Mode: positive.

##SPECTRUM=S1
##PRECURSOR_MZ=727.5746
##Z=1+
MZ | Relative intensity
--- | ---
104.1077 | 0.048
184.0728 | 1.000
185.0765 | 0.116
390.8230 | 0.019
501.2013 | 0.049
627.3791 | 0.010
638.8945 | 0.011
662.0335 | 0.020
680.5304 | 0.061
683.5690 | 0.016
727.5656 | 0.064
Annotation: sphingomyelin; SM 36:3;O2; C41H79N2O6P; [M+H]+. tR 927 s.
Peak assignments: 104.1077 C5H14NO+

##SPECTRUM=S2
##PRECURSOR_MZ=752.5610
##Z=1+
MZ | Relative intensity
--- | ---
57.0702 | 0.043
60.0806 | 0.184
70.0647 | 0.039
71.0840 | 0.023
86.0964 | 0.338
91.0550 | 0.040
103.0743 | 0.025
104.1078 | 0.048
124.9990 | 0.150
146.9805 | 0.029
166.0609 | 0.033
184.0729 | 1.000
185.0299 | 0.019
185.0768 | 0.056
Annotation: Ion C43H79NO7P+, likely [M+H]+ of C43H78NO7P; structure open. Likely class: Glycerophospholipids. Confidence 0.96. tR 928 s.
Peak assignments: 57.0702 C4H9+; 60.0806 C3H10N+; 86.0964 C5H12N+; 91.0550 C7H7+; 104.1078 C5H14NO+; 124.9990 C2H6O4P+

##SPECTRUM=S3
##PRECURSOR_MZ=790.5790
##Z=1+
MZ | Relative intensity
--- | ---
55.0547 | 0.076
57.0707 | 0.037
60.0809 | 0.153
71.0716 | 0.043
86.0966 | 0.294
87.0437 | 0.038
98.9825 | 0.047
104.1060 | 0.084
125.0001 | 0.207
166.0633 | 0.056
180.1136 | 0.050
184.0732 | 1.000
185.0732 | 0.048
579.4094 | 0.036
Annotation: Level 3: PC O-38:7 | C46H80NO7P | [M+H]+. Sum composition; the individual chains are not resolved. tR 926 s.
Peak assignments: 55.0547 C4H7+; 60.0809 C3H10N+; 86.0966 C5H12N+; 104.1060 C5H14NO+; 125.0001 C2H6O4P+; 166.0633 C5H13NO3P+

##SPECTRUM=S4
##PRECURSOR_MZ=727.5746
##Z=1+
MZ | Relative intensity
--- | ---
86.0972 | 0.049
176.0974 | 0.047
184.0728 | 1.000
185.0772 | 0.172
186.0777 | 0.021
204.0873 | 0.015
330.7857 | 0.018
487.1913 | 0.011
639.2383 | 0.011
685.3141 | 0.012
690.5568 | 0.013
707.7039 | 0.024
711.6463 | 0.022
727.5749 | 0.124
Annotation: Lipid: SM 36:3;O2 (C41H79N2O6P, [M+H]+). tR 926 s.
Peak assignments: 86.0972 C5H12N+; 727.5749 C41H80N2O6P+ (precursor)

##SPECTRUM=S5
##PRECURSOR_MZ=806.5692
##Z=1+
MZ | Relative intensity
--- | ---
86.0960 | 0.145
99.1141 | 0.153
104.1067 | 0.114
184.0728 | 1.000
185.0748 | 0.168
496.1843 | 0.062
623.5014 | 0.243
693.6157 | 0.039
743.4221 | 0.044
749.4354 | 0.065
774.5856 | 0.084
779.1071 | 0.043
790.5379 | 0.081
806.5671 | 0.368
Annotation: [M+H]+ of PC 38:6, C46H80NO8P (rule-based lipid annotation). Only the total of carbons and double bonds is known. tR 926 s.
Peak assignments: 86.0960 C5H12N+; 104.1067 C5H14NO+; 790.5379 C45H77NO8P+ (CH4 lost); 806.5671 C46H81NO8P+ (precursor)

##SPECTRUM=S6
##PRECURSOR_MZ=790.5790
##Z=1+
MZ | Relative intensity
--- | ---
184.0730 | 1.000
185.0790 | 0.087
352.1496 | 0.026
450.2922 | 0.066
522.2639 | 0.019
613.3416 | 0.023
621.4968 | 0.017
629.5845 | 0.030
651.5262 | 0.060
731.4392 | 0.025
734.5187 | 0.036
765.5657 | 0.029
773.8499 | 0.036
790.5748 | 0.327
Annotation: Lipid: PC O-38:7 (C46H80NO7P, [M+H]+). tR 925 s.

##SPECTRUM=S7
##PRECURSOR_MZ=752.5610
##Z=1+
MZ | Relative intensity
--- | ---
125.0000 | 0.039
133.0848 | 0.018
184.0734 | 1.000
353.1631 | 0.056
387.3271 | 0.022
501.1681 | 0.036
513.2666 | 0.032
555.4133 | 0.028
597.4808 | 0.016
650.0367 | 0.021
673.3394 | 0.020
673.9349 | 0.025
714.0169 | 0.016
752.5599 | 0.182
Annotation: Composition C43H79NO7P+; not identified further. Confidence 0.99. tR 926 s.

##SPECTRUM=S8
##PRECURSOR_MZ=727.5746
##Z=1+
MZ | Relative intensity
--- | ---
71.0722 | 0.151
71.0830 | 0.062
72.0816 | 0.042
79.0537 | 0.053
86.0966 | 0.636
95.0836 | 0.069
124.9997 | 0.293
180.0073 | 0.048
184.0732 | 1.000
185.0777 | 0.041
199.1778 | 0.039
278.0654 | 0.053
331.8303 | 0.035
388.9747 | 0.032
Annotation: sphingomyelin; SM 36:3;O2; C41H79N2O6P; [M+H]+. tR 927 s.
Peak assignments: 72.0816 C4H10N+; 79.0537 C6H7+; 86.0966 C5H12N+; 124.9997 C2H6O4P+

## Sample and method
Organism or sample type: Tunicata
MS platform: 6545 Q-TOF LC/MS
Preparation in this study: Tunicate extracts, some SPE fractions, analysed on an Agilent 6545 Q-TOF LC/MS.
Method: Agilent 6545 Q-TOF LC/MS
Material: tunicate
Study: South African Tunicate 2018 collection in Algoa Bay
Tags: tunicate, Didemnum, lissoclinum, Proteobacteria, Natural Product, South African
